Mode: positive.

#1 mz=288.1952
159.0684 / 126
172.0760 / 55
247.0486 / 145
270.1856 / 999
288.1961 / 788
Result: Composition C18H26NO2+; not identified further. Retention 162 s.
Peak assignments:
288.1961 C18H26NO2+ precursor
270.1856 C18H24NO+ (loss of H2O)
172.0760 C11H10NO+ (loss of C7H16O)
159.0684 C10H9NO+•

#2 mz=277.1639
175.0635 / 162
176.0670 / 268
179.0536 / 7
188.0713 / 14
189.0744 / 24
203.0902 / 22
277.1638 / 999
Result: No confident match or formula. Retention 219 s.

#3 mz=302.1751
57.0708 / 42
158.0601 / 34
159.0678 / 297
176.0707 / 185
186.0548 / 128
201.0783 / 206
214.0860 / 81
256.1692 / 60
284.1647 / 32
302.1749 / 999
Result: Likely formula C18H23NO3 ([M+H]+, ion C18H24NO3+). Class: Quinolines and derivatives. Retention 204 s.
Peak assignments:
302.1749 C18H24NO3+ precursor
284.1647 C18H22NO2+ (loss of H2O)
256.1692 C17H22NO+ (loss of CH2O2)
214.0860 C13H12NO2+ (loss of C5H12O)
201.0783 C12H11NO2+•
186.0548 C11H8NO2+ (loss of C7H16O)
176.0707 C10H10NO2+ (loss of C8H14O)
159.0678 C10H9NO+•
158.0601 C10H8NO+ (loss of C8H16O2)
57.0708 C4H9+

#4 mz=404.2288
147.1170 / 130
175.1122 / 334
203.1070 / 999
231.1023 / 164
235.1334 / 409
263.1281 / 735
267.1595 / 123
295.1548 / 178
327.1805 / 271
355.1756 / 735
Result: Likely formula C19H30O8 ([M+NH4]+, ion C19H34NO8+). Retention 227 s.
Peak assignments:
355.1756 C18H27O7+ (loss of CH7NO)
327.1805 C17H27O6+ (loss of C2H7NO2)
295.1548 C16H23O5+ (loss of C3H11NO3)
267.1595 C15H23O4+ (loss of C4H11NO4)
203.1070 C13H15O2+
175.1122 C12H15O+
147.1170 C11H15+

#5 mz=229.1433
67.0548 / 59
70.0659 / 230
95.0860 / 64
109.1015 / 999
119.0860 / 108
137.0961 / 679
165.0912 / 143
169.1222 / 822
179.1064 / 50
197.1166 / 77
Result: Level 4: C12H21O4+. Retention 203 s.
Peak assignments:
197.1166 C11H17O3+ (loss of CH4O)
179.1064 C11H15O2+ (loss of CH6O2)
169.1222 C10H17O2+ (loss of C2H4O2)
165.0912 C10H13O2+ (loss of C2H8O2)
137.0961 C9H13O+ (loss of C3H8O3)
119.0860 C9H11+ (loss of C3H10O4)
109.1015 C8H13+ (loss of C4H8O4)
95.0860 C7H11+ (loss of C5H10O4)
67.0548 C5H7+ (loss of C7H14O4)

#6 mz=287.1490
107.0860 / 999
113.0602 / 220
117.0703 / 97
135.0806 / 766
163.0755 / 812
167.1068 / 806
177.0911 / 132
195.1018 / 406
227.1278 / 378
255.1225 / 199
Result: Likely formula C14H22O6 ([M+H]+, ion C14H23O6+). Retention 202 s.
Peak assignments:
255.1225 C13H19O5+ (loss of CH4O)
227.1278 C12H19O4+ (loss of C2H4O2)
195.1018 C11H15O3+ (loss of C3H8O3)
177.0911 C11H13O2+ (loss of C3H10O4)
167.1068 C10H15O2+ (loss of C4H8O4)
135.0806 C9H11O+ (loss of C5H12O5)
117.0703 C9H9+ (loss of C5H14O6)
113.0602 C6H9O2+ (loss of C8H14O4)
107.0860 C8H11+ (loss of C6H12O6)

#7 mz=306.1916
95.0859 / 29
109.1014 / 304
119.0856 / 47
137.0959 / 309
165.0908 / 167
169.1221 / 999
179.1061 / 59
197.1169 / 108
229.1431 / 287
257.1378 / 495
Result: Likely formula C14H24O6 ([M+NH4]+, ion C14H28NO6+). Retention 202 s.
Peak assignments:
257.1378 C13H21O5+ (loss of CH7NO)
229.1431 C12H21O4+ (loss of C2H7NO2)
197.1169 C11H17O3+ (loss of C3H11NO3)
179.1061 C11H15O2+ (loss of C3H13NO4)
169.1221 C10H17O2+ (loss of C4H11NO4)
165.0908 C10H13O2+ (loss of C4H15NO4)
137.0959 C9H13O+ (loss of C5H15NO5)
119.0856 C9H11+ (loss of C5H17NO6)
109.1014 C8H13+ (loss of C6H15NO6)

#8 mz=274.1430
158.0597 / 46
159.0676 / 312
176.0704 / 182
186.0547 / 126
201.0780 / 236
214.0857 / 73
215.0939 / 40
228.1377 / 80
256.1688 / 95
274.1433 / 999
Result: Likely formula C16H19NO3 ([M+H]+, ion C16H20NO3+). Retention 162 s.
Structure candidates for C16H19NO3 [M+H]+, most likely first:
CCCCCC(=O)Cc1cc(=O)c2ccccc2n1O (in silico), p=0.10
other, p=0.90
Peak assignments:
274.1433 C16H20NO3+ precursor
228.1377 C15H18NO+ (loss of CH2O2)
215.0939 C13H13NO2+•
214.0857 C13H12NO2+ (loss of C3H8O)
201.0780 C12H11NO2+•
186.0547 C11H8NO2+ (loss of C5H12O)
176.0704 C10H10NO2+ (loss of C6H10O)
159.0676 C10H9NO+•
158.0597 C10H8NO+ (loss of C6H12O2)

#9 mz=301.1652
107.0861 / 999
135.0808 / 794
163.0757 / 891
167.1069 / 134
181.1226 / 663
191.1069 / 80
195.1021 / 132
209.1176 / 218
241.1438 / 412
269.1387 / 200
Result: Likely formula C15H24O6 ([M+H]+, ion C15H25O6+). Retention 220 s.
Peak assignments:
269.1387 C14H21O5+ (loss of CH4O)
241.1438 C13H21O4+ (loss of C2H4O2)
209.1176 C12H17O3+ (loss of C3H8O3)
195.1021 C11H15O3+ (loss of C4H10O3)
191.1069 C12H15O2+ (loss of C3H10O4)
181.1226 C11H17O2+ (loss of C4H8O4)
167.1069 C10H15O2+ (loss of C5H10O4)
163.0757 C10H11O2+ (loss of C5H14O4)
135.0808 C9H11O+ (loss of C6H14O5)
107.0861 C8H11+ (loss of C7H14O6)

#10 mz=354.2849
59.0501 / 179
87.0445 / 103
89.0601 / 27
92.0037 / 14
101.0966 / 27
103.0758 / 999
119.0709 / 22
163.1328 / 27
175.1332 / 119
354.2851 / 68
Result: Likely formula C17H36O6 ([M+NH4]+, ion C17H40NO6+). Class: Organooxygen compounds. Retention 246 s.
Structure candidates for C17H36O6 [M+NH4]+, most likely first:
CCCCOCCOCCOCOCCOCCOCCCC, p=0.42
other, p=0.58
Peak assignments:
354.2851 C17H40NO6+ precursor
175.1332 C9H19O3+ (loss of C8H21NO3)
103.0758 C5H11O2+
87.0445 C4H7O2+
59.0501 C3H7O+

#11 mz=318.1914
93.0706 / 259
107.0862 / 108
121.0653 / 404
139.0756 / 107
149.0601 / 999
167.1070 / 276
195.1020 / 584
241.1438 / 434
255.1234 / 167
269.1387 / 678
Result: Likely formula C15H24O6 ([M+NH4]+, ion C15H28NO6+). Class: Carboxylic acids and derivatives. Retention 228 s.
Peak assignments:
269.1387 C14H21O5+ (loss of CH7NO)
255.1234 C13H19O5+ (loss of C2H9NO)
241.1438 C13H21O4+ (loss of C2H7NO2)
167.1070 C10H15O2+ (loss of C5H13NO4)
149.0601 C9H9O2+ (loss of C6H19NO4)
139.0756 C8H11O2+ (loss of C7H17NO4)
121.0653 C8H9O+ (loss of C7H19NO5)
107.0862 C8H11+
93.0706 C7H9+

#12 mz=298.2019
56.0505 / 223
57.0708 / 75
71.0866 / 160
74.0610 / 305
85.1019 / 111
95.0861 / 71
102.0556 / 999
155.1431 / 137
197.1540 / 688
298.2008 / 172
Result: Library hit: 3-oxo-C12 homoserine lactone; C16H27NO4; [M+H]+; CCCCCCCCCC(=O)CC(=O)NC1CCOC1=O. Retention 241 s.
Peak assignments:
298.2008 C16H28NO4+ precursor
197.1540 C12H21O2+ from *C(=O)CC(=O)CCCCCCCCC
155.1431 C10H19O+ from *C(=O)CCCCCCCCC
102.0556 C4H8NO2+ from *NC1CCOC1=O
95.0861 C7H11+
85.1019 C6H13+ from *CCCCCC
74.0610 C3H8NO+
57.0708 C4H9+ from *CCCC

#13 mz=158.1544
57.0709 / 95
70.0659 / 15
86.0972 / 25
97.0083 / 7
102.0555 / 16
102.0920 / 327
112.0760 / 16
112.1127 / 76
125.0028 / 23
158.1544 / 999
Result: Likely formula C9H19NO ([M+H]+, ion C9H20NO+). Retention 188 s.
Structure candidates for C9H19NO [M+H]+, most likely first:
N,N-dibutylformamide, CCCCN(C=O)CCCC, p=0.12
N-(2-methylpropyl)pentanamide, CCCCC(=O)NCC(C)C, p=0.04
other, p=0.84
Peak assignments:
158.1544 C9H20NO+ precursor
112.1127 C7H14N+ (loss of C2H6O)
102.0920 C5H12NO+ (loss of C4H8)
86.0972 C5H12N+ (loss of C4H8O)
70.0659 C4H8N+ (loss of C5H12O)

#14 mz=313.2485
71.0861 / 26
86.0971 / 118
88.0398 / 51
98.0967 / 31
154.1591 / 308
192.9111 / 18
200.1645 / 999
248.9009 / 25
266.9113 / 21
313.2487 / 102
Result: Ion formula probably C17H33N2O3+. Class: Carboxylic acids and derivatives. Retention 177 s.
Peak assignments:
313.2487 C17H33N2O3+ precursor
200.1645 C11H22NO2+ (loss of C6H11NO)
154.1591 C10H20N+ (loss of C7H13NO3)
88.0398 C3H6NO2+
86.0971 C5H12N+

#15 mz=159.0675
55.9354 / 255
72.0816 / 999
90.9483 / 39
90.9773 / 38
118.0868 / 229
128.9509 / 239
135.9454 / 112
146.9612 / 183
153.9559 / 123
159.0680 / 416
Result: No confident match or formula. Retention 197 s.

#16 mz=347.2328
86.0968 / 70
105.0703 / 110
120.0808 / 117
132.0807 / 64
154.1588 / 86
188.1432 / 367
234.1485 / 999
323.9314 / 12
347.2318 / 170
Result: Likely formula C20H30N2O3 ([M+H]+, ion C20H31N2O3+). Class: Carboxylic acids and derivatives. Retention 179 s.
Structure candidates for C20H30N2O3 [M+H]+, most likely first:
CC(C)CC(NC(Cc1ccccc1)C(=O)N1CCCCC1)C(=O)O (in silico), p=0.11
other, p=0.89
Peak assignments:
347.2318 C20H31N2O3+ precursor
234.1485 C14H20NO2+ (loss of C6H11NO)
188.1432 C13H18N+ (loss of C7H13NO3)
154.1588 C10H20N+ (loss of C10H11NO3)
132.0807 C9H10N+
120.0808 C8H10N+
105.0703 C8H9+
86.0968 C5H12N+

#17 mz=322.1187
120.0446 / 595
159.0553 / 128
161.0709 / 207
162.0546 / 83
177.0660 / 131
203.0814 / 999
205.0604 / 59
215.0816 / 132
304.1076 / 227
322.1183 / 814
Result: Likely formula C18H15N3O3 ([M+H]+, ion C18H16N3O3+). Retention 169 s.
Peak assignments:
322.1183 C18H16N3O3+ precursor
304.1076 C18H14N3O2+ (loss of H2O)
215.0816 C12H11N2O2+ (loss of C6H5NO)
205.0604 C10H9N2O3+ (loss of C8H7N)
203.0814 C11H11N2O2+ (loss of C7H5NO)
177.0660 C9H9N2O2+ (loss of C9H7NO)
162.0546 C9H8NO2+ (loss of C9H8N2O)
161.0709 C9H9N2O+ (loss of C9H7NO2)
159.0553 C9H7N2O+ (loss of C9H9NO2)
120.0446 C7H6NO+

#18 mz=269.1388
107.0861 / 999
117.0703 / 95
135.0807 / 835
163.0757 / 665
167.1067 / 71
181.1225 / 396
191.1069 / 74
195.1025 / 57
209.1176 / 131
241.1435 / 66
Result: Composition C14H21O5+; not identified further. Retention 224 s.
Peak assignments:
241.1435 C13H21O4+ (loss of CO)
209.1176 C12H17O3+ (loss of C2H4O2)
195.1025 C11H15O3+ (loss of C3H6O2)
191.1069 C12H15O2+ (loss of C2H6O3)
181.1225 C11H17O2+ (loss of C3H4O3)
167.1067 C10H15O2+ (loss of C4H6O3)
163.0757 C10H11O2+ (loss of C4H10O3)
135.0807 C9H11O+ (loss of C5H10O4)
117.0703 C9H9+ (loss of C5H12O5)
107.0861 C8H11+ (loss of C6H10O5)

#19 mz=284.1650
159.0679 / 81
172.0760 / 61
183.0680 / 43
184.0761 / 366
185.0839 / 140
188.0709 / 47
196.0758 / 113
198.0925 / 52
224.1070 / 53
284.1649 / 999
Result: Best formula C18H21NO2 as [M+H]+; not identified further. Retention 212 s.
Peak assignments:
284.1649 C18H22NO2+ precursor
224.1070 C15H14NO+ (loss of C3H8O)
196.0758 C13H10NO+ (loss of C5H12O)
188.0709 C11H10NO2+ (loss of C7H12)
185.0839 C12H11NO+•
184.0761 C12H10NO+ (loss of C6H12O)
183.0680 C12H9NO+•
172.0760 C11H10NO+ (loss of C7H12O)
159.0679 C10H9NO+•

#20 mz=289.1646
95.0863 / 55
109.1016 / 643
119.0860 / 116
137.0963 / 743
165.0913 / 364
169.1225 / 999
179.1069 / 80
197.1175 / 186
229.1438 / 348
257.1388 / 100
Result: Likely formula C14H24O6 ([M+H]+, ion C14H25O6+). Class: Fatty Acyls. Retention 200 s.
Peak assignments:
257.1388 C13H21O5+ (loss of CH4O)
229.1438 C12H21O4+ (loss of C2H4O2)
197.1175 C11H17O3+ (loss of C3H8O3)
179.1069 C11H15O2+ (loss of C3H10O4)
169.1225 C10H17O2+ (loss of C4H8O4)
137.0963 C9H13O+ (loss of C5H12O5)
119.0860 C9H11+ (loss of C5H14O6)
109.1016 C8H13+ (loss of C6H12O6)
95.0863 C7H11+ (loss of C7H14O6)

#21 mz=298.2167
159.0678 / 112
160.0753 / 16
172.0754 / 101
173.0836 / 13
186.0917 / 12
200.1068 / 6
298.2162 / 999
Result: C20H27NO, [M+H]+: CCCCCCCCC=CCc1cc(=O)c2ccccc2[nH]1 or an isomer (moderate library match). Branching and double-bond position are not determined by this spectrum. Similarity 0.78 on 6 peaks. Retention 246 s.
Peak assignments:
298.2162 C20H28NO+ precursor
200.1068 C13H14NO+ (loss of C7H14)
186.0917 C12H12NO+ (loss of C8H16)
173.0836 C11H11NO+•
172.0754 C11H10NO+ (loss of C9H18)
160.0753 C10H10NO+ (loss of C10H18)
159.0678 C10H9NO+•

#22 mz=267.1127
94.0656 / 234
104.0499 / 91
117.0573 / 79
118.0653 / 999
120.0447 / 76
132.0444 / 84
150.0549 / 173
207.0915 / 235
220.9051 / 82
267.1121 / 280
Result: Likely formula C16H14N2O2 ([M+H]+, ion C16H15N2O2+). Retention 174 s.
Peak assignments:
267.1121 C16H15N2O2+ precursor
207.0915 C14H11N2+ (loss of C2H4O2)
150.0549 C8H8NO2+ (loss of C8H7N)
132.0444 C8H6NO+ (loss of C8H9NO)
120.0447 C7H6NO+ (loss of C9H9NO)
118.0653 C8H8N+ (loss of C8H7NO2)
104.0499 C7H6N+ (loss of C9H9NO2)
94.0656 C6H8N+ (loss of C10H7NO2)

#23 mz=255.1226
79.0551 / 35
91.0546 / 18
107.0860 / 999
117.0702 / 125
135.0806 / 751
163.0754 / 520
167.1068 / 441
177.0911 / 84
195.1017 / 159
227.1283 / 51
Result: Composition C13H19O5+; not identified further. Retention 201 s.
Peak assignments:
227.1283 C12H19O4+ (loss of CO)
195.1017 C11H15O3+ (loss of C2H4O2)
177.0911 C11H13O2+ (loss of C2H6O3)
167.1068 C10H15O2+ (loss of C3H4O3)
163.0754 C10H11O2+ (loss of C3H8O3)
135.0806 C9H11O+ (loss of C4H8O4)
117.0702 C9H9+ (loss of C4H10O5)
107.0860 C8H11+ (loss of C5H8O5)

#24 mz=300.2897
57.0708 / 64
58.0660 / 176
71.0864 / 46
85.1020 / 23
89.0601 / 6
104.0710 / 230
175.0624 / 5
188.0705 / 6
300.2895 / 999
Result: Composition C18H38NO2+; not identified further. Retention 256 s.
Structure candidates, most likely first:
laurcetium, CCCCCCCCCCCC[N+](C)(C)CC(=O)OCC as [M]+, p=0.06
carboxymethyl-dimethyl-tetradecylazanium, CCCCCCCCCCCCCC[N+](C)(C)CC(=O)O as [M+H]+, p=0.04
other, p=0.90
Peak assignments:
300.2895 C18H38NO2+ precursor
104.0710 C4H10NO2+ (loss of C14H28)
85.1020 C6H13+
71.0864 C5H11+
58.0660 C3H8N+
57.0708 C4H9+

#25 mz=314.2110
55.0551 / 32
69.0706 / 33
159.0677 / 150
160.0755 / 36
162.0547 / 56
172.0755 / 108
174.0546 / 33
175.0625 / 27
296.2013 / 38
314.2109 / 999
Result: Likely formula C20H27NO2 ([M+H]+, ion C20H28NO2+). Class: Quinolines and derivatives. Retention 253 s.
Structure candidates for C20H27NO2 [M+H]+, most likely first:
2-((Z)-undec-4'-enyl)-4-hydroxyquinoline N-oxide, CCCCCCC=CCCCc1cc(O)c2ccccc2[n+]1[O-], p=0.30
other, p=0.70
Peak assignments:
314.2109 C20H28NO2+ precursor
296.2013 C20H26NO+ (loss of H2O)
175.0625 C10H9NO2+•
174.0546 C10H8NO2+ (loss of C10H20)
172.0755 C11H10NO+ (loss of C9H18O)
162.0547 C9H8NO2+ (loss of C11H20)
160.0755 C10H10NO+ (loss of C10H18O)
159.0677 C10H9NO+•
69.0706 C5H9+
55.0551 C4H7+

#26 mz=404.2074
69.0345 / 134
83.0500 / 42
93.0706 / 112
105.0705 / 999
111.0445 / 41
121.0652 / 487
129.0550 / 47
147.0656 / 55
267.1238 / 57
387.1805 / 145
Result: Likely formula C22H26O6 ([M+NH4]+, ion C22H30NO6+). Retention 211 s.
Structure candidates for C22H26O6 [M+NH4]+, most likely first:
Cc1ccc(C2OC3COC(c4ccc(C)cc4)OC3C(C(O)CO)O2)cc1, p=0.47
Cc1ccc(C2OCC(C(O)C(O)C3COC(c4ccc(C)cc4)O3)O2)cc1, p=0.09
Cc1ccccc1C1OC2COC(c3ccccc3C)OC2C(C(O)CO)O1, p=0.04
Cc1ccc(C2OCC(C3OC(c4ccc(C)cc4)OC3C(O)CO)O2)cc1, p=0.03
other, p=0.37
Peak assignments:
387.1805 C22H27O6+ (loss of NH3)
267.1238 C14H19O5+ (loss of C8H11NO)
147.0656 C6H11O4+
129.0550 C6H9O3+
121.0652 C8H9O+
111.0445 C6H7O2+
105.0705 C8H9+
93.0706 C7H9+
83.0500 C5H7O+
69.0345 C4H5O+

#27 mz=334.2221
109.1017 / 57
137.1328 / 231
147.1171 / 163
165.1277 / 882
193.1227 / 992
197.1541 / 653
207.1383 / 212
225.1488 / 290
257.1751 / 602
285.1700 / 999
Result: Likely formula C16H28O6 ([M+NH4]+, ion C16H32NO6+). Class: Fatty Acyls. Retention 241 s.
Structure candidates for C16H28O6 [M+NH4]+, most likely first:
trimethyl 1,3,5-trimethylheptane-1,3,5-tricarboxylate, CCC(C)(CC(C)(CC(C)C(=O)OC)C(=O)OC)C(=O)OC, p=0.18
trimethyl decane-1,2,3-tricarboxylate, CCCCCCCC(C(=O)OC)C(CC(=O)OC)C(=O)OC, p=0.04
other, p=0.78
Peak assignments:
285.1700 C15H25O5+ (loss of CH7NO)
257.1751 C14H25O4+ (loss of C2H7NO2)
225.1488 C13H21O3+ (loss of C3H11NO3)
207.1383 C13H19O2+ (loss of C3H13NO4)
197.1541 C12H21O2+ (loss of C4H11NO4)
165.1277 C11H17O+ (loss of C5H15NO5)
147.1171 C11H15+ (loss of C5H17NO6)
137.1328 C10H17+ (loss of C6H15NO6)
109.1017 C8H13+

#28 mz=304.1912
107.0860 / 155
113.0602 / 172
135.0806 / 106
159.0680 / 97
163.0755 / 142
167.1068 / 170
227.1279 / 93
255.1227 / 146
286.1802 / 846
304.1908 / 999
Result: Ion formula probably C18H26NO3+. Retention 197 s.
Peak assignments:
304.1908 C18H26NO3+ precursor
286.1802 C18H24NO2+ (loss of H2O)
167.1068 C10H15O2+ (loss of C8H11NO)
163.0755 C10H11O2+ (loss of C8H15NO)
159.0680 C10H9NO+•
135.0806 C9H11O+ (loss of C9H15NO2)
113.0602 C6H9O2+ (loss of C12H17NO)
107.0860 C8H11+ (loss of C10H15NO3)

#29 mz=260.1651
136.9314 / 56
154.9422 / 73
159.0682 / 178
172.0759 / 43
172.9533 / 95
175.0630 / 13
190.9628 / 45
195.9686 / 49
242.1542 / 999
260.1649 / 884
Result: Likely formula C16H21NO2 ([M+H]+, ion C16H22NO2+). Retention 168 s.
Structure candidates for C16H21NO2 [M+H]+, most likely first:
CCCCCC(O)Cc1cc(=O)c2ccccc2[nH]1 (in silico), p=0.09
2-(7-hydroxyheptyl)-1H-quinolin-4-one, O=c1cc(CCCCCCCO)[nH]c2ccccc12, p=0.05
CC(O)CCCCCc1cc(O)c2ccccc2n1 (in silico), p=0.05
other, p=0.81
Peak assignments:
260.1649 C16H22NO2+ precursor
242.1542 C16H20NO+ (loss of H2O)
172.0759 C11H10NO+ (loss of C5H12O)
159.0682 C10H9NO+•

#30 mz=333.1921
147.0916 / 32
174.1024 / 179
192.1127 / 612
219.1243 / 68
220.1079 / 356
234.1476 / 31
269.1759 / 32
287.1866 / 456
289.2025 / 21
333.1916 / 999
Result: Likely formula C17H24N4O3 ([M+H]+, ion C17H25N4O3+). Class: Carboxylic acids and derivatives. Retention 171 s.
Peak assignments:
333.1916 C17H25N4O3+ precursor
287.1866 C16H23N4O+ (loss of CH2O2)
269.1759 C16H21N4+ (loss of CH2O2 + H2O)
220.1079 C11H14N3O2+ (loss of C6H11NO)
219.1243 C11H15N4O+ (loss of C6H10O2)
192.1127 C10H14N3O+ (loss of C7H11NO2)
174.1024 C10H12N3+ (loss of C7H13NO3)
147.0916 C9H11N2+ (loss of C8H14N2O3)

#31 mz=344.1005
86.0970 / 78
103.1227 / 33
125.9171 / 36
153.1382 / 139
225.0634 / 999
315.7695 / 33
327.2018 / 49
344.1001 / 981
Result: Likely formula C18H15N3O3 ([M+Na]+, ion C18H15N3NaO3+). Another ion of the same compound would help confirm this. Retention 170 s.
Peak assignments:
344.1001 C18H15N3NaO3+ precursor
225.0634 C11H10N2NaO2+ (loss of C7H5NO)

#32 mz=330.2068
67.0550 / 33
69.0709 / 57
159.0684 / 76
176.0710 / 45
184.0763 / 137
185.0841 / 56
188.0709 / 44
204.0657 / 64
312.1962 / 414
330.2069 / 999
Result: Formula C20H27NO3 ([M+H]+), rings plus double bonds: 8. No structure assigned. Retention 221 s.
Peak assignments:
330.2069 C20H28NO3+ precursor
312.1962 C20H26NO2+ (loss of H2O)
204.0657 C11H10NO3+ (loss of C9H18)
188.0709 C11H10NO2+ (loss of C9H18O)
185.0841 C12H11NO+•
184.0763 C12H10NO+ (loss of C8H18O2)
176.0710 C10H10NO2+ (loss of C10H18O)
159.0684 C10H9NO+•
69.0709 C5H9+
67.0550 C5H7+

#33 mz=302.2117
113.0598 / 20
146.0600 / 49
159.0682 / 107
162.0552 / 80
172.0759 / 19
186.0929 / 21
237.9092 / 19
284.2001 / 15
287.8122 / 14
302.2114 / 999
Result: Likely formula C19H27NO2 ([M+H]+, ion C19H28NO2+). Retention 259 s.
Structure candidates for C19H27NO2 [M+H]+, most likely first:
2-(10-hydroxydecyl)-1H-quinolin-4-one, O=c1cc(CCCCCCCCCCO)[nH]c2ccccc12, p=0.22
other, p=0.78
Peak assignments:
302.2114 C19H28NO2+ precursor
284.2001 C19H26NO+ (loss of H2O)
172.0759 C11H10NO+ (loss of C8H18O)
162.0552 C9H8NO2+ (loss of C10H20)
159.0682 C10H9NO+•
146.0600 C9H8NO+ (loss of C10H20O)
113.0598 C6H9O2+ (loss of C13H19N)

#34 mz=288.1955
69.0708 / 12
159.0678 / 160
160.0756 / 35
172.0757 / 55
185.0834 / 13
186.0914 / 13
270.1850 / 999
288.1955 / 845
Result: Composition C18H26NO2+; not identified further. Class: Quinolines and derivatives. Retention 185 s.
Peak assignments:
288.1955 C18H26NO2+ precursor
270.1850 C18H24NO+ (loss of H2O)
172.0757 C11H10NO+ (loss of C7H16O)
159.0678 C10H9NO+•

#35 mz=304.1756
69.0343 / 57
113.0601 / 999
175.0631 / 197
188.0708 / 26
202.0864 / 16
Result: Composition C14H26NO6+; not identified further. Class: Carboxylic acids and derivatives. Retention 262 s.
Peak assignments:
113.0601 C6H9O2+ (loss of C8H17NO4)
69.0343 C4H5O+

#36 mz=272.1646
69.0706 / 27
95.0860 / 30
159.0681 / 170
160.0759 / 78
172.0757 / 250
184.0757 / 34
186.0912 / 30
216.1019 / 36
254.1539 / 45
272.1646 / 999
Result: Likely formula C17H21NO2 ([M+H]+, ion C17H22NO2+). Class: Quinolines and derivatives. Retention 193 s.
Structure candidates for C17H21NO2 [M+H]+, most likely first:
2-heptyl-4-oxo-1H-quinoline-3-carbaldehyde, CCCCCCCc1[nH]c2ccccc2c(=O)c1C=O, p=0.09
CCCCCCC=Cc1cc(=O)c2ccccc2n1O (in silico), p=0.06
other, p=0.85
Peak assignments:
272.1646 C17H22NO2+ precursor
254.1539 C17H20NO+ (loss of H2O)
216.1019 C13H14NO2+ (loss of C4H8)
186.0912 C12H12NO+ (loss of C5H10O)
184.0757 C12H10NO+ (loss of C5H12O)
172.0757 C11H10NO+ (loss of C6H12O)
160.0759 C10H10NO+ (loss of C7H12O)
159.0681 C10H9NO+•
95.0860 C7H11+ (loss of C10H11NO2)
69.0706 C5H9+

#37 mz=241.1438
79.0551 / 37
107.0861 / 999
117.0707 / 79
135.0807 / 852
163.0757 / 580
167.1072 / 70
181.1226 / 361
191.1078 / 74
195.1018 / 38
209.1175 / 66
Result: Likely formula C13H20O4 ([M+H]+, ion C13H21O4+). Retention 224 s.
Peak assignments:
209.1175 C12H17O3+ (loss of CH4O)
191.1078 C12H15O2+ (loss of CH6O2)
181.1226 C11H17O2+ (loss of C2H4O2)
167.1072 C10H15O2+ (loss of C3H6O2)
163.0757 C10H11O2+ (loss of C3H10O2)
135.0807 C9H11O+ (loss of C4H10O3)
117.0707 C9H9+ (loss of C4H12O4)
107.0861 C8H11+ (loss of C5H10O4)

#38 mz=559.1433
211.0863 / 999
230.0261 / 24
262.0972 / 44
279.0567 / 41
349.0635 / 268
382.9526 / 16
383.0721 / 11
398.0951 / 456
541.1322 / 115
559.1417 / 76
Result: No confident match or formula. Retention 183 s.

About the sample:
Species: Pseudomonas aeruginosa
Acquired on: Q Exactive Focus
Preparation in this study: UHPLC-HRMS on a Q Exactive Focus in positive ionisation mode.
Study design: Training dataset for computational metabolomics workshops. Pseudomonas aeruginosa PA14 wild type is compared with an M1 mutant, alongside medium controls and pooled QC samples.
Method: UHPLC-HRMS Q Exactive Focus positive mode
Strain: PA14
Genotype: wild type
Dataset: PA M1 PA14 dataset workshop material
Accession: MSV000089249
